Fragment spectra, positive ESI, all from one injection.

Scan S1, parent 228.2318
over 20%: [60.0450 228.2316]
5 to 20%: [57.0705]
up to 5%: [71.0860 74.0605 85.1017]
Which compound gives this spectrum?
C14H30NO+; most likely C14H29NO as [M+H]+. No structure assigned. RT 33 s.
Possible structures for C14H29NO [M+H]+ (probability): N-dodecylacetamide, CCCCCCCCCCCCNC(C)=O 0.32; not listed 0.68
Fragment ions: 228.2316 = precursor; 85.1017 = C6H13+; 71.0860 = C5H11+; 60.0450 = C2H6NO+; 57.0705 = C4H9+

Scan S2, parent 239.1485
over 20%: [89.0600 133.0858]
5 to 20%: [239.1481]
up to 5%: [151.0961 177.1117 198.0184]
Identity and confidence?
Composition C10H23O6+; not identified further. Class: Organooxygen compounds. RT 34 s.
Fragment ions: 239.1481 = precursor; 177.1117 = C8H17O4+ loss of C2H6O2; 89.0600 = C4H9O2+

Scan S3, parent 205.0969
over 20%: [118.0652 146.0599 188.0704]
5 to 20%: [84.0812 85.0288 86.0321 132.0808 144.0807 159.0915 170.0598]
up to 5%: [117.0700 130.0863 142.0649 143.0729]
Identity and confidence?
C11H12N2O2, seen as [M+H]+. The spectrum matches Tryptophan, C(=O)(O)C(N)Cc1c[nH]c2ccccc12 (MSI level 2). RT 34 s.
Fragment ions: 188.0704 = C11H10NO2+ loss of NH3; 170.0598 = C11H8NO+ loss of H2O + NH3; 159.0915 = C10H11N2+ tryptophan immonium; 146.0599 = C9H8NO+ loss of C2H5NO; 144.0807 = C10H10N+ loss of CH3NO2; 142.0649 = C10H8N+ loss of CH5NO2; 132.0808 = C9H10N+ from *Cc1c[nH]c2ccccc12; 118.0652 = C8H8N+ from *c1c[nH]c2ccccc12; 117.0700 = C9H9+ loss of C2H4N2O2

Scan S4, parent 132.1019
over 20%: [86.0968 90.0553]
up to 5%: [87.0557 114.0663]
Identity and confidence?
C6H14NO2+; most likely C6H13NO2 as [M+H]+. No structure assigned. Class: Carboxylic acids and derivatives. RT 35 s.
Possible structures for C6H13NO2 [M+H]+ (probability): 2-(propan-2-ylamino)propanoic acid, CC(C)NC(C)C(=O)O 0.06; Leucine, CC(C)CC(N)C(=O)O 0.05; not listed 0.89
Fragment ions: 90.0553 = C3H8NO2+ loss of C3H6; 86.0968 = C5H12N+ loss of CH2O2

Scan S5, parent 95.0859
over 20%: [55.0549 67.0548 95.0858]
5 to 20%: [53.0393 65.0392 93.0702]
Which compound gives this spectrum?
Composition C7H11+; not identified further. RT 36 s.
Fragment ions: 95.0858 = precursor; 67.0548 = C5H7+ loss of C2H4; 65.0392 = C5H5+ loss of C2H6; 55.0549 = C4H7+ loss of C3H4; 53.0393 = C4H5+ loss of C3H6

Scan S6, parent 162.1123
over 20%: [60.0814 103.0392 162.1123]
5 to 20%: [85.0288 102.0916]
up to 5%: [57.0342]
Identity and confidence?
Composition C7H16NO3+; not identified further. Class: Organonitrogen compounds. RT 39 s.
Fragment ions: 162.1123 = precursor; 103.0392 = C4H7O3+ loss of C3H9N; 102.0916 = C5H12NO+ loss of C2H4O2; 85.0288 = C4H5O2+ loss of C3H11NO; 60.0814 = C3H10N+

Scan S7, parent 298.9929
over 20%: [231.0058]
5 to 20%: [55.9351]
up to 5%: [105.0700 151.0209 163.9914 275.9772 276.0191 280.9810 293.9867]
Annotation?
Unassigned. RT 40 s.

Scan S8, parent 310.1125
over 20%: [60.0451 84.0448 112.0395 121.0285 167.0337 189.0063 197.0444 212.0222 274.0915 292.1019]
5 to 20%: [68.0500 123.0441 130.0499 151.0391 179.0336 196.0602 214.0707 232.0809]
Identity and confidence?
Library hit: N-acetylneuraminate; C11H19NO9; [M+H]+; CC(=O)NC1C(O)CC(O)(C(=O)O)OC1C(O)C(O)CO. Could also be Aceneuramic acid (CC(=O)NC(C(O)CC(=O)C(=O)O)C(O)C(O)C(O)CO). RT 41 s.
Fragment ions: 292.1019 = C11H18NO8+ loss of H2O; 274.0915 = C11H16NO7+ loss of 2 H2O; 232.0809 = C9H14NO6+ loss of C2H6O3; 214.0707 = C9H12NO5+ loss of C2H8O4; 197.0444 = C9H9O5+; 196.0602 = C9H10NO4+; 179.0336 = C9H7O4+; 167.0337 = C8H7O4+; 151.0391 = C8H7O3+; 130.0499 = C5H8NO3+; 123.0441 = C7H7O2+; 121.0285 = C7H5O2+; 112.0395 = C5H6NO2+; 84.0448 = C4H6NO+; 68.0500 = C4H6N+; 60.0451 = C2H6NO+

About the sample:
MS platform: q-exactive plus
Study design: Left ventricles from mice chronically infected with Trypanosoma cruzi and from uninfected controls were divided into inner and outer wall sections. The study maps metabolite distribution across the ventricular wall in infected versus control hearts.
Sample: run type: pooled QC
Dataset: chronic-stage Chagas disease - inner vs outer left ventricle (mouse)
